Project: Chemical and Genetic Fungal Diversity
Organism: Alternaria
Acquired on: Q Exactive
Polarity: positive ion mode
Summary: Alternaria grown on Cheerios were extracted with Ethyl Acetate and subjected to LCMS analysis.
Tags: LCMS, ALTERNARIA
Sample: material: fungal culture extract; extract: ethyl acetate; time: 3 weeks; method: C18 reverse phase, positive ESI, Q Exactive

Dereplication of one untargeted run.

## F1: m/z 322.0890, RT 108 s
322.089 = 44.5 C13H17NNaO7+ precursor, 303.159 = 15.1, 303.028 = 31.4, 291.029 = 32.6, 290.091 = 23.0, 285.149 = 14.6, 274.998 = 10.0, 272.080 = 67.9, 263.236 = 9.6, 261.018 = 15.2, 202.047 = 58.4 C9H9NNaO3+, 181.122 = 11.4 C11H17O2+, 180.038 = 13.6, 163.111 = 22.5 C11H15O+, 143.031 = 100.0 C4H8NaO4+, 130.065 = 11.9 C9H8N+, 123.044 = 9.2 C7H7O2+, 121.101 = 11.4, 118.065 = 14.7 C8H8N+, 95.049 = 9.5 C6H7O+, 81.070 = 10.1 C6H9+, 69.070 = 9.9 C5H9+
Interpretation: Likely formula C13H17NO7 ([M+Na]+, ion C13H17NNaO7+).
Structure candidates for C13H17NO7 [M+Na]+, most likely first: O=CC(Nc1ccc(C(=O)O)cc1)C(O)C(O)C(O)CO (in silico): 0.08 | N-(4-carboxyphenyl)hexopyranosylamine, O=C(O)c1ccc(NC2OC(CO)C(O)C(O)C2O)cc1: 0.03 | not listed: 0.89

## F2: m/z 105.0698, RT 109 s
105.070 = 100.0 C8H9+ precursor, 103.054 = 9.0, 95.049 = 18.8, 87.044 = 2.5, 79.054 = 20.7 C6H7+ (loss of C2H2), 65.039 = 61.7 C5H5+ (loss of C3H4), 62.060 = 3.6, 60.958 = 3.5, 60.045 = 2.3, 58.065 = 27.9, 53.039 = 9.2 C4H5+ (loss of C4H4)
Interpretation: Ion formula C8H9+; adduct and structure open.
Structure candidates for C8H10O [M+H-H2O]+, most likely first: 2-Phenylethanol, OCCc1ccccc1: 0.31 | 1-Phenylethanol, CC(O)c1ccccc1: 0.07 | 4-Ethylphenol, CCc1ccc(O)cc1: 0.06 | not listed: 0.56

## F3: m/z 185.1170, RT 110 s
185.117 = 82.8 C10H17O3+ precursor, 167.106 = 61.1 C10H15O2+ (loss of H2O), 167.070 = 34.4, 166.086 = 14.0, 149.096 = 19.7 C10H13O+ (loss of 2 H2O), 143.996 = 12.1, 140.079 = 16.1, 139.075 = 61.9 C8H11O2+ (loss of C2H6O), 125.059 = 57.4 C7H9O2+ (loss of C3H8O), 123.116 = 31.2 C9H15+ (loss of CH2O3), 121.101 = 97.7, 102.970 = 12.5, 102.091 = 53.3, 102.055 = 43.8, 97.065 = 12.1 C6H9O+ (loss of C4H8O2), 93.070 = 25.7 C7H9+ (loss of C3H8O3), 85.028 = 29.8 C4H5O2+, 84.959 = 44.5, 81.070 = 100.0 C6H9+, 79.054 = 16.8 C6H7+, 67.054 = 25.5 C5H7+, 57.070 = 57.8 C4H9+
Interpretation: Likely formula C10H16O3 ([M+H]+, ion C10H17O3+).

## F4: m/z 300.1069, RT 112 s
264.086 = 12.4 C13H14NO5+ (loss of 2 H2O), 259.021 = 6.0, 246.075 = 5.3 C13H12NO4+ (loss of 3 H2O), 228.065 = 5.6 C13H10NO3+ (loss of H8O4), 216.065 = 5.1 C12H10NO3+ (loss of CH8O4), 198.054 = 25.7 C12H8NO2+, 180.065 = 8.1 C9H10NO3+, 178.041 = 2.8, 174.054 = 2.8, 162.054 = 11.1 C9H8NO2+, 145.049 = 4.8 C6H9O4+, 138.055 = 64.7 C7H8NO2+, 134.060 = 6.6 C8H8NO+, 132.044 = 6.1 C8H6NO+, 130.065 = 5.8 C9H8N+, 127.039 = 12.2 C6H7O3+, 121.048 = 3.7, 120.044 = 100.0 C7H6NO+, 109.028 = 5.5 C6H5O2+, 97.028 = 10.1 C5H5O2+, 85.028 = 49.6 C4H5O2+, 69.033 = 7.3 C4H5O+
Interpretation: Likely formula C13H17NO7 ([M+H]+, ion C13H18NO7+).
Structure candidates for C13H17NO7 [M+H]+, most likely first: O=C(O)c1ccccc1NC1OC(CO)C(O)C(O)C1O: 0.36 | anthraniloyl-O-glucose, Nc1ccccc1C(=O)OC1OC(CO)C(O)C(O)C1O: 0.05 | not listed: 0.59

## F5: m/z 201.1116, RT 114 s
201.111 = 48.9 C10H17O4+ precursor, 183.102 = 57.6 C10H15O3+ (loss of H2O), 177.980 = 8.1, 165.091 = 100.0 C10H13O2+ (loss of 2 H2O), 159.970 = 7.5, 155.096 = 14.4, 149.984 = 9.9, 147.080 = 30.0 C10H11O+ (loss of 3 H2O), 137.096 = 27.2 C9H13O+ (loss of CH2O2 + H2O), 131.974 = 13.0, 123.080 = 9.5 C8H11O+ (loss of C2H6O3), 123.044 = 8.2 C7H7O2+ (loss of C3H10O2), 121.101 = 18.8, 121.065 = 8.3 C8H9O+ (loss of C2H8O3), 119.085 = 25.7 C9H11+ (loss of CH6O4), 109.101 = 18.9 C8H13+ (loss of C2H4O4), 97.065 = 8.8 C6H9O+, 95.085 = 9.9 C7H11+, 93.070 = 27.0 C7H9+, 81.070 = 12.0 C6H9+, 79.054 = 28.4 C6H7+, 67.054 = 7.9 C5H7+
Interpretation: Ion formula C10H17O4+; adduct and structure open.
